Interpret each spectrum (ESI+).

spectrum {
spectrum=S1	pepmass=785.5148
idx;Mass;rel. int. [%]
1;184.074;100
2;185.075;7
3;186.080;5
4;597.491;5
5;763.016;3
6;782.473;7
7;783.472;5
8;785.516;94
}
Unknown. RT = 10.5 min

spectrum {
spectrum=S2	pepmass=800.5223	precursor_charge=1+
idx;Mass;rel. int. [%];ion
1;146.982;21;C2H5NaO4P+
2;184.074;100;
3;185.076;7;
4;595.471;7;
5;596.478;4;
6;617.455;35;
7;618.459;15;
8;619.462;5;
9;741.449;30;C41H67NaO8P+
10;742.450;15;
11;743.458;4;
12;797.618;4;
13;800.522;39;C44H76NNaO8P+ precursor
}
The ion is C44H76NNaO8P+. RT = 10.4 min

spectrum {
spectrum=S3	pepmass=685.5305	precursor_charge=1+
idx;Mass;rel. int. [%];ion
1;95.087;13;C7H11+
2;97.102;5;C7H13+
3;109.101;8;C8H13+
4;119.089;5;
5;135.116;5;
6;145.100;6;C11H13+
7;184.071;8;
8;193.197;17;
9;271.243;12;C20H31+
10;288.266;16;
11;289.271;6;
12;308.212;5;
13;334.311;21;C22H40NO+
14;335.317;6;
15;510.468;7;C35H60NO+
16;526.496;53;
17;527.503;20;
18;528.476;7;
19;530.493;6;C35H64NO2+
20;531.493;6;C32H68O3P+
21;544.511;100;C36H66NO2+
22;545.512;36;
23;546.448;11;
24;546.511;6;
25;560.505;10;C36H66NO3+
26;564.456;27;C34H63NO3P+
27;683.435;8;
}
The ion is C38H74N2O6P+. RT = 10.1 min

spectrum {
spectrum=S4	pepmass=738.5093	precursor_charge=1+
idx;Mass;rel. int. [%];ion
1;201.164;3;
2;239.238;5;C16H31O+
3;313.275;34;C19H37O3+
4;314.278;6;
5;328.266;5;C22H34NO+
6;597.490;100;C39H65O4+
7;598.493;46;
8;599.496;9;
}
Lipid: PE 36:5 (C41H72NO8P, [M+H]+). RT = 10.5 min

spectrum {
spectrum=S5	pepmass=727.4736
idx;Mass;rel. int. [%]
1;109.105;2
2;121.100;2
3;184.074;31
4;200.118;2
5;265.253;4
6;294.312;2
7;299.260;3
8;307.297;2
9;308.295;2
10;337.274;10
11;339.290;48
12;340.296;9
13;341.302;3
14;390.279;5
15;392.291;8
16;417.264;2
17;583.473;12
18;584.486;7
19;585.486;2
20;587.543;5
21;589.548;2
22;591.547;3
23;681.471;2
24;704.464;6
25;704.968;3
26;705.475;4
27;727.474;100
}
Unassigned. RT = 10.2 min

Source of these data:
Source given for the study: food metagenome
Acquired on: maXis
Study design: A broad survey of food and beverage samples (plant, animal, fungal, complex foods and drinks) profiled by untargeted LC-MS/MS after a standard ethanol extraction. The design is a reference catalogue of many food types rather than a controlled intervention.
Material: Squid_raw
Method: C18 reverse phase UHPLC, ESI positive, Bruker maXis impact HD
Setting: solid material, frozen
Extract: ethanol-water (19:1)
Dataset: GFOP - Food - Beverage - Data set 1
Keywords: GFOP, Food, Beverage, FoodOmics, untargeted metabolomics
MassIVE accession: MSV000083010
